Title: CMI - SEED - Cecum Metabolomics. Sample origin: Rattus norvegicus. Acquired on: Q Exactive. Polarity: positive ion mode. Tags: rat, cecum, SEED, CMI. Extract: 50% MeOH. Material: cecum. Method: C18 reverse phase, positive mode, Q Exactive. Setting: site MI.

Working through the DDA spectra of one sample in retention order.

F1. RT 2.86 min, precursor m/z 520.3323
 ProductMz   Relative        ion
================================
   87.0439        101  C4H7O2+
   89.0596        999 C4H9O2+ (*CCOCCO)
  133.0856        581 C6H13O3+ (*CCOCCOCCO)
  177.1117        120 C8H17O4+ (*CCOCCOCCOCCO)
Interpretation: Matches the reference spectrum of undecaethylene glycol. Formula C22H46O12, ion [M+NH4]+, structure OCCOCCOCCOCCOCCOCCOCCOCCOCCOCCOCCO.

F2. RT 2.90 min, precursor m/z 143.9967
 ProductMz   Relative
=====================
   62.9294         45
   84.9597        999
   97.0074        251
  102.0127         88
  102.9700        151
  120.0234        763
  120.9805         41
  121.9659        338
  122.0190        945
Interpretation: Unknown.

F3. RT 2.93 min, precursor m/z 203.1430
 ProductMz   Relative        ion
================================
  119.0853        543 C9H11+ loss of C5H8O
  133.0648         43 C9H9O+ loss of C5H10
  159.1166        999 C12H15+ loss of C2H4O
  160.1199         68
  185.1323         61 C14H17+ loss of H2O
  203.1427        334 C14H19O+ (precursor)
Interpretation: Ion formula C14H19O+; adduct and structure open. May be an in-source fragment.

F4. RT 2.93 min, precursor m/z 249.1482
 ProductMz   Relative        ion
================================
   61.9454         43
   69.0701         52    C5H9+
   81.0699         87    C6H9+
   95.0854         70   C7H11+
  105.0699        125    C8H9+
  107.0858        270   C8H11+
  119.0851        177   C9H11+
  123.0805         54  C8H11O+
  145.1016        251  C11H13+
  148.1117         57
  150.1286        233
  159.1173        117 C12H15+ loss of C3H6O3
  161.1329        112 C12H17+ loss of C3H4O3
  163.1121        236 C11H15O+ loss of C4H6O2
  185.1325        299 C14H17+ loss of CH2O2 + H2O
  187.1487         84 C14H19+ loss of CH2O3
  189.1271        865 C13H17O+ loss of C2H4O2
  203.1427        591 C14H19O+ loss of CH2O2
  221.1538         96 C14H21O2+ loss of CO
  231.1376        755 C15H19O2+ loss of H2O
  249.1470        999 C15H21O3+ (precursor)
Interpretation: Ion formula C15H21O3+; adduct and structure open.

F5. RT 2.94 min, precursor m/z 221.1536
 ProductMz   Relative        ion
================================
   81.0699         95    C6H9+
   93.0695        168    C7H9+
   95.0855        121   C7H11+
  105.0696        200    C8H9+
  107.0853        152   C8H11+
  119.0853        357   C9H11+
  121.1010        185   C9H13+
  133.1008        227 C10H13+ loss of C4H8O2
  147.1165        103 C11H15+ loss of C3H6O2
  159.1163        154 C12H15+ loss of C2H6O2
  161.1322        999 C12H17+ loss of C2H4O2
  162.1360         81
  175.1476        298 C13H19+ loss of CH2O2
  185.1319        132 C14H17+ loss of 2 H2O
  203.1426        256 C14H19O+ loss of H2O
  221.1529        354 C14H21O2+ (precursor)
Interpretation: Likely formula C14H20O2 ([M+H]+, ion C14H21O2+).

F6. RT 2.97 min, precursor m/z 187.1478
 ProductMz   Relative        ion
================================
   57.0703        120    C4H9+
   88.0215        104
  105.0696         87 C8H9+ loss of C6H10
  131.0853        559 C10H11+ loss of C4H8
  145.1010        781 C11H13+ loss of C3H6
  187.1478        999 C14H19+ (precursor)
Interpretation: Ion formula C14H19+; adduct and structure open.

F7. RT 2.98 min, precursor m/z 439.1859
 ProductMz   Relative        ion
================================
   72.0809        334  C4H10N+
   86.0964         46  C5H12N+
  201.0543        999 C12H9O3+
  256.0594        616 C14H10NO4+
  291.0669         50
  298.1070        167 C17H16NO4+
  323.0907        390 C19H15O5+
  422.1606        240 C24H24NO6+ loss of NH3
  439.1842        538 C24H27N2O6+ (precursor)
Interpretation: Ion formula probably C24H27N2O6+.

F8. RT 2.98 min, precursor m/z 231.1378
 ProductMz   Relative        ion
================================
  119.0852         48   C9H11+
  143.0852         69 C11H11+ loss of C4H8O2
  147.9042         41
  161.1322         97 C12H17+ loss of C3H2O2
  171.1160         73 C13H15+ loss of C2H4O2
  185.1322        345 C14H17+ loss of CH2O2
  189.1269        999 C13H17O+ loss of C2H2O
  190.1315         55
  198.0159         49
  203.1415         86
  220.1844         49
  231.1376        795 C15H19O2+ (precursor)
Interpretation: Ion formula C15H19O2+; adduct and structure open.

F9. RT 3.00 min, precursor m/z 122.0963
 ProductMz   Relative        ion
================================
  105.0697        999 C8H9+ loss of NH3
  106.0729         50
  107.0726         40
  122.0962        614 C8H12N+ (precursor)
Interpretation: Ion formula C8H12N+; adduct and structure open.

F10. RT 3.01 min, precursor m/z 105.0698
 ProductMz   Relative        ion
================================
   53.0391         61 C4H5+ loss of C4H4
   58.0655         18
   79.0543        251 C6H7+ loss of C2H2
   95.0492         30
  103.0540        185
  105.0697        999 C8H9+ (precursor)
Interpretation: Ion formula C8H9+; adduct and structure open.

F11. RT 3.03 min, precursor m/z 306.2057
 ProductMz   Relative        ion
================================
   51.0767         24
   55.0546         48    C4H7+
  101.0597         43  C5H9O2+
  167.9407         29
  180.1028         48
  206.1538        274 C13H20NO+
  220.1331         43 C13H18NO2+ loss of C5H10O
  222.1129         42 C12H16NO3+ loss of C6H12
  277.8221         35
  306.2057        999 C18H28NO3+ (precursor)
Interpretation: Ion formula C18H28NO3+; adduct and structure open.

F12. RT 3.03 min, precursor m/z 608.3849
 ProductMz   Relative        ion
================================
   87.0439         89  C4H7O2+
   89.0596        999 C4H9O2+ (*CCOCCO)
  105.0098         44
  133.0857        509 C6H13O3+ (*CCOCCOCCO)
  177.1125        127 C8H17O4+ (*CCOCCOCCOCCO)
  465.3110         40
  495.7982         49
Interpretation: C26H54O14, seen as [M+NH4]+; assigned to HO-PEG13-OH, OCCOCCOCCOCCOCCOCCOCCOCCOCCOCCOCCOCCOCCO.
Possible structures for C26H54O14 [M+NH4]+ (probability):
  HO-PEG13-OH, OCCOCCOCCOCCOCCOCCOCCOCCOCCOCCOCCOCCOCCO: 96%
  something else: 4%

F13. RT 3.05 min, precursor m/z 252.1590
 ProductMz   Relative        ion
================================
   92.9035         28
  206.1537        642 C13H20NO+ loss of CH2O2
  234.1483        605 C14H20NO2+ loss of H2O
  235.1515         48
  252.1590        999 C14H22NO3+ (precursor)
Interpretation: Likely formula C14H21NO3 ([M+H]+, ion C14H22NO3+).
Possible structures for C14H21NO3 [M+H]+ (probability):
  CC(C)CC(NCCc1ccc(O)cc1)C(=O)O: 10%
  8-(5-hydroxy-6-methyl-2-pyridinyl)octanoic acid, Cc1nc(CCCCCCCC(=O)O)ccc1O: 6%
  2-[(2-hydroxy-2-phenylethyl)amino]-4-methylpentanoic acid, CC(C)CC(NCC(O)c1ccccc1)C(=O)O: 5%
  something else: 79%

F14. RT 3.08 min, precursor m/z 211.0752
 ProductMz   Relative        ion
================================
   76.0251         38
  128.9506         47
  136.0673         36
  165.0695        163 C13H9+ loss of CH2O2
  177.8414         35
  183.0801        421 C13H11O+ loss of CO
  197.0598         67 C13H9O2+ loss of CH2
  211.0753        999 C14H11O2+ (precursor)
Interpretation: Ion formula C14H11O2+; adduct and structure open.
Possible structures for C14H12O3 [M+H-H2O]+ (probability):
  Resveratrol, Oc1ccc(C=Cc2cc(O)cc(O)c2)cc1: 30%
  something else: 70%

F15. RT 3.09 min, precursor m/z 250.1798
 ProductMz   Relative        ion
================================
   55.0547         79    C4H7+
   83.0492         44   C5H7O+
  101.0597        177  C5H9O2+
  107.0493         43   C7H7O+
  150.1275        678 C10H16N+
  162.1861         39
  250.1798        999 C15H24NO2+ (precursor)
Interpretation: Ion formula C15H24NO2+; adduct and structure open.

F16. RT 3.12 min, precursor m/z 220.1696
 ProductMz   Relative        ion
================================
   90.8809         30
   93.0699         33    C7H9+
  176.1434        105 C12H18N+ loss of C2H4O
  177.0900         31
  212.2641         28
  220.1692        999 C14H22NO+ (precursor)
Interpretation: Ion formula C14H22NO+; adduct and structure open.

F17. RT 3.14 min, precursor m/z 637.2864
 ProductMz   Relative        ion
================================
  122.0597         44  C7H8NO+
  124.0758         43 C7H10NO+
  136.0756        100 C8H10NO+
  140.0703        498 C7H10NO2+
  148.0755        244 C9H10NO+
  164.0704        619 C9H10NO2+
  166.0859        949 C9H12NO2+
  174.0547        138 C10H8NO2+
  176.0703         44 C10H10NO2+
  218.0806         74 C12H12NO3+
  271.1433         42 C16H19N2O2+
  279.1115         74 C17H15N2O2+
  287.1388        167 C16H19N2O3+
  289.1537         44 C16H21N2O3+
  297.1228        150 C17H17N2O3+
  307.1649        214 C16H23N2O4+
  311.1379        999 C18H19N2O3+
  312.1437        261
  313.1174        106 C17H17N2O4+
  313.1523        521 C15H23NO6+•
  314.1587         84 C15H24NO6+
  337.1172        292 C19H17N2O4+
  338.1254        136 C19H18N2O4+•
  339.1340        259 C19H19N2O4+
  385.1406        120 C20H21N2O6+
  452.2166        901 C25H30N3O5+
  453.2213        136
  478.1954        170 C26H28N3O6+
Interpretation: Likely formula C33H40N4O9 ([M+H]+, ion C33H41N4O9+).
Possible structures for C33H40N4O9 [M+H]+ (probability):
  CC1=C(CCC(=O)O)C(=Cc2[nH]c(CC3NC(=O)C(C(O)CO)=C3C)c(C)c2CCC(=O)O)N=C1C=C1NC(=O)C(C)=C1CCO (in silico): 6%
  Cc1c(C=O)[nH]c(Cc2[nH]c3c(c2C)C(=O)C(C(=O)O)C3c2[nH]c(CC3NC(=O)C(CO)C3C)c(C)c2CCC(=O)O)c1CCO (in silico): 5%
  something else: 89%

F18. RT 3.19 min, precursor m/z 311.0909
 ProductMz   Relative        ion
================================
  107.0487         77   C7H7O+
  211.0754        105 C14H11O2+
  237.0912         41 C16H13O2+ loss of C2H2O3
  247.0748        999 C17H11O2+ loss of CH2O2 + H2O
  248.0779        102
  265.0845        157 C17H13O3+ loss of CH2O2
  311.0904        803 C18H15O5+ (precursor)
Interpretation: Likely formula C18H14O5 ([M+H]+, ion C18H15O5+).

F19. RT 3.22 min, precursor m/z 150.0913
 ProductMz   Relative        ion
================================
   79.0545         25 C6H7+ loss of C3H5NO
   80.0495         76 C5H6N+ loss of C4H6O
   93.0698         68 C7H9+ loss of C2H3NO
  106.0650        331 C7H8N+ loss of C2H4O
  107.0852         22 C8H11+ loss of HNCO
  122.0963         93 C8H12N+ loss of CO
  132.0799         17 C9H10N+ loss of H2O
  150.0911        999 C9H12NO+ (precursor)
Interpretation: Ion formula C9H12NO+; adduct and structure open.

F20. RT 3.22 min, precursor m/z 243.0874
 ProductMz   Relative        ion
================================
   54.0088          8
   62.9618          8
  132.0434         10  C8H6NO+
  152.0374          9
  172.0864        191 C10H10N3+ loss of C2HNO2
  189.1392          9
  198.0653         12 C11H8N3O+ loss of CH3NO
  200.0816         18 C11H10N3O+ loss of HNCO
  216.0767        166 C11H10N3O2+ loss of HCN
  217.0785         10
  243.0871        999 C12H11N4O2+ (precursor)
Interpretation: C12H10N4O2, seen as [M+H]+; assigned to lumichrome, Cc1cc2nc3[nH]c(=O)[nH]c(=O)c3nc2cc1C.
Possible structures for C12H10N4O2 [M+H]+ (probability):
  lumichrome, Cc1cc2nc3[nH]c(=O)[nH]c(=O)c3nc2cc1C: 93%
  something else: 7%

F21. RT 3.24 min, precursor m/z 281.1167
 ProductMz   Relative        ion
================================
  107.0490        876   C7H7O+
  133.0645        253   C9H9O+
  145.0646        186  C10H9O+
  159.0803         42 C11H11O+
  161.0594        199 C10H9O2+
  187.0750        327 C12H11O2+ loss of C6H6O
  239.1063         83 C16H15O2+ loss of C2H2O
  263.1061        342 C18H15O2+ loss of H2O
  264.1096         48
  281.1165        999 C18H17O3+ (precursor)
Interpretation: Ion formula C18H17O3+; adduct and structure open.

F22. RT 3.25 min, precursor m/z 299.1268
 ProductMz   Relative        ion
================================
  107.0490        841 C7H7O+ (*Cc1cccc(O)c1)
  131.0489         65
  133.0645        465   C9H9O+
  145.0645        231  C10H9O+
  149.0599         67  C9H9O2+
  159.0802         75 C11H11O+
  161.0592        272 C10H9O2+
  179.0699        117 C10H11O3+
  187.0748        366 C12H11O2+
  205.0854         73 C12H13O3+ loss of C6H6O
  225.0901         41
  228.8344         43
  235.1119         69 C17H15O+ loss of CH2O2 + H2O
  239.1064        131 C16H15O2+ loss of C2H4O2
  253.0855         40
  263.1058        999 C18H15O2+ loss of 2 H2O
  264.1090         66
  271.0965         42
  281.0886         52
  281.1161        921 C18H17O3+ loss of H2O
  282.1211         60
  299.1256         72 C18H19O4+ (precursor)
Interpretation: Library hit: Enterolactone; C18H18O4; [M+H]+; O=C1OCC(Cc2cccc(O)c2)C1Cc1cccc(O)c1.
